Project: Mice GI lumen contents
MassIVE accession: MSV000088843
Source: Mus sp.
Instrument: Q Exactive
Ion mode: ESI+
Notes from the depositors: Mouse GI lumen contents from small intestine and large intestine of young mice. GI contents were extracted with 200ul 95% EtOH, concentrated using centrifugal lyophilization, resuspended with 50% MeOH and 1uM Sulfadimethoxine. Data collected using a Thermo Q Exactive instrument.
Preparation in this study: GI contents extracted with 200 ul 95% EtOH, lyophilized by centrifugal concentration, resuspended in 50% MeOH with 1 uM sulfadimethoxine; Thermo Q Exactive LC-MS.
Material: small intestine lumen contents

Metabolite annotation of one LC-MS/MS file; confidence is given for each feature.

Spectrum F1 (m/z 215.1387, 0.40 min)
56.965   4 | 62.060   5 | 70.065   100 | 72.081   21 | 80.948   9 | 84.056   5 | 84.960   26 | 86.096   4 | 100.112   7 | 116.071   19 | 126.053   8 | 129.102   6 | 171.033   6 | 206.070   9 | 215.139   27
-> Likely formula C10H18N2O3 ([M+H]+, ion C10H19N2O3+). (p = 0.92).
Annotated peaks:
  62.060 = C2H8NO+
  70.065 = C4H8N+
  72.081 = C4H10N+
  86.096 = C5H12N+
  100.112 = C6H14N+
  116.071 = C5H10NO2+
  129.102 = C6H13N2O+
  215.139 = C10H19N2O3+ precursor

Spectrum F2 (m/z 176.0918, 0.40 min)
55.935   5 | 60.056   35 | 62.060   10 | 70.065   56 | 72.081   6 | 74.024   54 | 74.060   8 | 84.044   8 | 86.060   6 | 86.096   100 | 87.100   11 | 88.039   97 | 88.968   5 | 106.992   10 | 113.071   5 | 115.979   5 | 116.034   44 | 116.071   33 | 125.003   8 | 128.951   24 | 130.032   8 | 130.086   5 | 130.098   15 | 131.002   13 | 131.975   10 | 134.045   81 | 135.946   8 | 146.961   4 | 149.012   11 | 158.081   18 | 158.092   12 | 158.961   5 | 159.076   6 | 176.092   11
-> Likely formula C7H13NO4 ([M+H]+, ion C7H14NO4+). (p = 0.98).
Annotated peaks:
  70.065 = C4H8N+
  72.081 = C4H10N+
  74.024 = C2H4NO2+
  74.060 = C3H8NO+
  84.044 = C4H6NO+
  86.060 = C4H8NO+
  86.096 = C5H12N+
  88.039 = C3H6NO2+
  116.034 = C4H6NO3+
  116.071 = C5H10NO2+
  130.086 = C6H12NO2+
  134.045 = C4H8NO4+
  158.081 = C7H12NO3+
  176.092 = C7H14NO4+ precursor

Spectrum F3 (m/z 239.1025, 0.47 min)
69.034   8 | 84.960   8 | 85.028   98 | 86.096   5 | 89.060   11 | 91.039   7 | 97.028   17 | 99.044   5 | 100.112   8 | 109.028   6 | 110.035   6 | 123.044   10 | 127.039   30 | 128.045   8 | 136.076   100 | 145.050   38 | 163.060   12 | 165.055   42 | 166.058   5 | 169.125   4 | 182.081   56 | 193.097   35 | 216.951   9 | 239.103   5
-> The ion is best explained as C11H15N2O4+.
Annotated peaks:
  69.034 = C4H5O+
  85.028 = C4H5O2+
  86.096 = C5H12N+
  89.060 = C4H9O2+
  91.039 = C3H7O3+
  97.028 = C5H5O2+
  99.044 = C5H7O2+
  109.028 = C6H5O2+
  123.044 = C7H7O2+
  127.039 = C6H7O3+
  136.076 = C8H10NO+
  145.050 = C6H9O4+
  165.055 = C9H9O3+
  182.081 = C9H12NO3+
  193.097 = C10H13N2O2+
  239.103 = C11H15N2O4+ precursor

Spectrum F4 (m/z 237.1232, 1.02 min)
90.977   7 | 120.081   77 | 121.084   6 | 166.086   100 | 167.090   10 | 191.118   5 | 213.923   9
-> Ion formula C12H17N2O3+; adduct and structure open. (p = 1.00).
Chance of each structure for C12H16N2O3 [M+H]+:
  Ala-phe, CC(N)C(=O)NC(Cc1ccccc1)C(=O)O, p=29%
  2-(ethylcarbamoylamino)-3-phenylpropanoic acid, CCNC(=O)NC(Cc1ccccc1)C(=O)O, p=8%
  beta-Ala-Phe, NCCC(=O)NC(Cc1ccccc1)C(=O)O, p=3%
  other, p=60%
Annotated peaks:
  120.081 = C8H10N+
  166.086 = C9H12NO2+
  191.118 = C11H15N2O+

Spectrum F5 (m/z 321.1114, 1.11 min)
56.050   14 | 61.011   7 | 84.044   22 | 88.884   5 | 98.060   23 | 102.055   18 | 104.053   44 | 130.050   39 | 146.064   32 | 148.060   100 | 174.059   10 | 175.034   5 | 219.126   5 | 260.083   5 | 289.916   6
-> Likely formula C12H20N2O6S ([M+H]+, ion C12H21N2O6S+). (p = 0.99).
Chance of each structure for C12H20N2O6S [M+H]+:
  CSCCC(NC(C)=O)C(=O)NC(CCC(=O)O)C(=O)O (in silico), p=23%
  other, p=77%
Annotated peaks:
  56.050 = C3H6N+
  61.011 = C2H5S+
  84.044 = C4H6NO+
  98.060 = C5H8NO+
  102.055 = C4H8NO2+
  104.053 = C4H10NS+
  130.050 = C5H8NO3+
  146.064 = C6H12NOS+
  148.060 = C5H10NO4+
  174.059 = C7H12NO2S+
  175.034 = C5H7N2O5+

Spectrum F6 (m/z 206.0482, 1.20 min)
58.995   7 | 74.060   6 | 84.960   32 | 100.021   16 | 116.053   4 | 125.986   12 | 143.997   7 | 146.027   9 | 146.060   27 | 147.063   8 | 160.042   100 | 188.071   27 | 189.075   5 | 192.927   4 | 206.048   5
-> Likely formula C7H11NO4S ([M+H]+, ion C7H12NO4S+). (p = 0.94).
Annotated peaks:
  58.995 = C2H3S+
  74.060 = C3H8NO+
  100.021 = C4H6NS+
  116.053 = C5H10NS+
  125.986 = CH4NO4S+
  146.027 = C5H8NO2S+
  160.042 = C6H10NO2S+
  206.048 = C7H12NO4S+ precursor

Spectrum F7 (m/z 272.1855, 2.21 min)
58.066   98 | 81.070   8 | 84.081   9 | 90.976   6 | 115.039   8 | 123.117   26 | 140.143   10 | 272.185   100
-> Likely formula C14H25NO4 ([M+H]+, ion C14H26NO4+). (p = 0.97).
Chance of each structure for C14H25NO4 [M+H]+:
  COC(=O)CCC(=O)OC1CC(C)(C)NC(C)(C)C1, p=25%
  CC1(C)CC(OC(=O)CCCC(=O)O)CC(C)(C)N1, p=23%
  CC(CC(=O)OC1CC(C)(C)NC(C)(C)C1)C(=O)O, p=4%
  other, p=48%
Annotated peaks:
  58.066 = C3H8N+
  81.070 = C6H9+
  84.081 = C5H10N+
  115.039 = C5H7O3+
  123.117 = C9H15+
  140.143 = C9H18N+
  272.185 = C14H26NO4+ precursor

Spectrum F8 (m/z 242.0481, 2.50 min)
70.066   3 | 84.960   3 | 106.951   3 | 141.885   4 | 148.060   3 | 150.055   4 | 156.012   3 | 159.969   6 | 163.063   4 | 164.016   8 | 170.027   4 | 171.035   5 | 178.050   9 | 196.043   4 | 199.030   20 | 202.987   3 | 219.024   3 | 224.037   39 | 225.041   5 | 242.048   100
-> Likely formula C10H11NO4S ([M+H]+, ion C10H12NO4S+). (p = 0.71).
Annotated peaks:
  70.066 = C4H8N+
  150.055 = C8H8NO2+
  156.012 = C6H6NO2S+
  164.016 = C8H6NOS+
  170.027 = C7H8NO2S+
  171.035 = C7H9NO2S+•
  178.050 = C9H8NO3+
  196.043 = C9H10NO2S+
  199.030 = C8H9NO3S+•
  224.037 = C10H10NO3S+
  242.048 = C10H12NO4S+ precursor

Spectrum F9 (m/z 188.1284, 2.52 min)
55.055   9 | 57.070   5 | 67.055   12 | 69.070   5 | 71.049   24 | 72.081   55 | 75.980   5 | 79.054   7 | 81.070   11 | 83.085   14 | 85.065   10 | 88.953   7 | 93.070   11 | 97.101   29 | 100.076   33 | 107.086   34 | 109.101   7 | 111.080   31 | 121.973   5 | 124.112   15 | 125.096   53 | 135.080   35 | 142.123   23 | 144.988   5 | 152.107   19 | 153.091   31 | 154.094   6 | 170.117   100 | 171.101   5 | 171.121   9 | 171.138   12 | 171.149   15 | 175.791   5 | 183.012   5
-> Likely formula C9H17NO3 ([M+H]+, ion C9H18NO3+). Class: Fatty Acyls. (p = 0.94).
Chance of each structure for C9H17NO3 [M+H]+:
  9-amino-9-oxononanoic acid, NC(=O)CCCCCCCC(=O)O, p=52%
  8-amino-7-oxononanoic acid, CC(N)C(=O)CCCCCC(=O)O, p=7%
  8-amino-2-methyl-8-oxooctanoic acid, CC(CCCCCC(N)=O)C(=O)O, p=5%
  other, p=36%
Annotated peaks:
  55.055 = C4H7+
  57.070 = C4H9+
  67.055 = C5H7+
  69.070 = C5H9+
  71.049 = C4H7O+
  72.081 = C4H10N+
  79.054 = C6H7+
  81.070 = C6H9+
  83.085 = C6H11+
  85.065 = C5H9O+
  93.070 = C7H9+
  97.101 = C7H13+
  100.076 = C5H10NO+
  107.086 = C8H11+
  109.101 = C8H13+
  111.080 = C7H11O+
  124.112 = C8H14N+
  125.096 = C8H13O+
  135.080 = C9H11O+
  142.123 = C8H16NO+
  152.107 = C9H14NO+
  153.091 = C9H13O2+
  170.117 = C9H16NO2+
  171.101 = C9H15O3+

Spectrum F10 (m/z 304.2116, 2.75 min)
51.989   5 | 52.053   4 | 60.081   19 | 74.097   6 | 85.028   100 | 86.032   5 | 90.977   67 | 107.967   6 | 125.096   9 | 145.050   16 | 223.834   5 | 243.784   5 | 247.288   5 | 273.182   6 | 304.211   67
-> Lipid: CAR 8:0;O (C15H29NO5, [M+H]+).
Annotated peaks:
  60.081 = C3H10N+
  74.097 = C4H12N+
  85.028 = C4H5O2+
  125.096 = C8H13O+
  145.050 = C6H9O4+
  304.211 = C15H30NO5+ precursor

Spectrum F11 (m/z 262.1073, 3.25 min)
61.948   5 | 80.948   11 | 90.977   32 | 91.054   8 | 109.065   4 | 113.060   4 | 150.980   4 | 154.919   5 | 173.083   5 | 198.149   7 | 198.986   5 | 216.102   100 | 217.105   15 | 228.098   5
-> Ion formula C14H16NO4+; adduct and structure open. (p = 0.99).
Annotated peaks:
  91.054 = C7H7+
  109.065 = C7H9O+
  113.060 = C6H9O2+
  216.102 = C13H14NO2+

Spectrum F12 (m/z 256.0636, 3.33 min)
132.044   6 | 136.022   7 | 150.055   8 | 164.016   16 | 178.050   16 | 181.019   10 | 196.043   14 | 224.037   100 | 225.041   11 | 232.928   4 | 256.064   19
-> Likely formula C11H13NO4S ([M+H]+, ion C11H14NO4S+). (p = 0.94).
Annotated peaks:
  132.044 = C8H6NO+
  136.022 = C7H6NS+
  150.055 = C8H8NO2+
  164.016 = C8H6NOS+
  178.050 = C9H8NO3+
  181.019 = C8H7NO2S+•
  196.043 = C9H10NO2S+
  224.037 = C10H10NO3S+
  256.064 = C11H14NO4S+ precursor

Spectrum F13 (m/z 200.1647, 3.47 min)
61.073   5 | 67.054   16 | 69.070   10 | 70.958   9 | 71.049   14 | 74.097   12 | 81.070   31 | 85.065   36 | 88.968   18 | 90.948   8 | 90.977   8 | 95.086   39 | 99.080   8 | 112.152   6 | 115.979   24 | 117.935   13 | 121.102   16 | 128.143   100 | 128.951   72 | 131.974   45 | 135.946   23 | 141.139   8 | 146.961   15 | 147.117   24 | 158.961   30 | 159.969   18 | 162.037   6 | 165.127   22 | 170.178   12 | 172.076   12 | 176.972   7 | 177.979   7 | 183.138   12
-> Ion formula C11H22NO2+; adduct and structure open. (p = 0.96).
Annotated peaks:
  67.054 = C5H7+
  69.070 = C5H9+
  71.049 = C4H7O+
  81.070 = C6H9+
  85.065 = C5H9O+
  95.086 = C7H11+
  99.080 = C6H11O+
  121.102 = C9H13+
  147.117 = C11H15+
  165.127 = C11H17O+
  183.138 = C11H19O2+

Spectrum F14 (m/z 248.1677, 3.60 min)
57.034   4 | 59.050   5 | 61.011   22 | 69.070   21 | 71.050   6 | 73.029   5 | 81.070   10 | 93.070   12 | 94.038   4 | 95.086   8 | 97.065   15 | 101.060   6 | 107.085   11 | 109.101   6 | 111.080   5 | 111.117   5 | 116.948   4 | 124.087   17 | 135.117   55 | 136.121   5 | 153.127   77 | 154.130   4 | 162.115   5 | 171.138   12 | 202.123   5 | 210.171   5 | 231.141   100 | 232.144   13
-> Ion formula C12H26NO2S+; adduct and structure open. (p = 0.98).
Annotated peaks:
  57.034 = C3H5O+
  59.050 = C3H7O+
  61.011 = C2H5S+
  69.070 = C5H9+
  71.050 = C4H7O+
  73.029 = C3H5O2+
  81.070 = C6H9+
  93.070 = C7H9+
  95.086 = C7H11+
  97.065 = C6H9O+
  101.060 = C5H9O2+
  107.085 = C8H11+
  109.101 = C8H13+
  111.080 = C7H11O+
  111.117 = C8H15+
  135.117 = C10H15+
  153.127 = C10H17O+
  171.138 = C10H19O2+
  231.141 = C12H23O2S+

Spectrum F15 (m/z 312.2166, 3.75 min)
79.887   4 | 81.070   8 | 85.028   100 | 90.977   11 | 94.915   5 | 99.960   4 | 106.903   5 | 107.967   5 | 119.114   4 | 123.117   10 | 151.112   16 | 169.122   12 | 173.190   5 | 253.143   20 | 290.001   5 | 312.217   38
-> Ion formula C17H30NO4+; adduct and structure open. (p = 1.00).
Annotated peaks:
  81.070 = C6H9+
  85.028 = C4H5O2+
  123.117 = C9H15+
  151.112 = C10H15O+
  169.122 = C10H17O2+
  173.190 = C11H25O+
  253.143 = C14H21O4+
  312.217 = C17H30NO4+ precursor

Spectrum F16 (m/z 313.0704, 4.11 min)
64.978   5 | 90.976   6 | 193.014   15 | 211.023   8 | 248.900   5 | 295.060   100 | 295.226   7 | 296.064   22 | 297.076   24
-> Likely formula C17H12O6 ([M+H]+, ion C17H13O6+). (p = 0.95).
Annotated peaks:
  193.014 = C9H5O5+
  211.023 = C9H7O6+
  295.060 = C17H11O5+

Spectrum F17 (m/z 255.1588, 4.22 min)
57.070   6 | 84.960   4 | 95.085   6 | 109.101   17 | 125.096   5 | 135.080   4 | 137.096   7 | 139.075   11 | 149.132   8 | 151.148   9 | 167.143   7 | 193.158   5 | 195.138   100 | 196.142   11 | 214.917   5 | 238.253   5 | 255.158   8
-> Ion formula C14H23O4+; adduct and structure open. (p = 0.99).
Annotated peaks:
  57.070 = C4H9+
  95.085 = C7H11+
  109.101 = C8H13+
  125.096 = C8H13O+
  135.080 = C9H11O+
  137.096 = C9H13O+
  139.075 = C8H11O2+
  149.132 = C11H17+
  151.148 = C11H19+
  167.143 = C11H19O+
  193.158 = C13H21O+
  195.138 = C12H19O2+
  255.158 = C14H23O4+ precursor

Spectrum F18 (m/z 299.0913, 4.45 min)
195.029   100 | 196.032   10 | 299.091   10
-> Likely formula C17H14O5 ([M+H]+, ion C17H15O5+). (p = 0.94).
Chance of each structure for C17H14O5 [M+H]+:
  Lawinal, Cc1c(O)c(C=O)c2c(c1O)C(=O)CC(c1ccccc1)O2, p=4%
  O=Cc1c(O)c(C=O)c2c(c1O)CCC(c1ccccc1)O2, p=4%
  8-formyl7-hydroxy-5-methoxyflavanone, COc1cc(O)c(C=O)c2c1C(=O)CC(c1ccccc1)O2, p=3%
  other, p=89%
Annotated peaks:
  195.029 = C9H7O5+
  299.091 = C17H15O5+ precursor
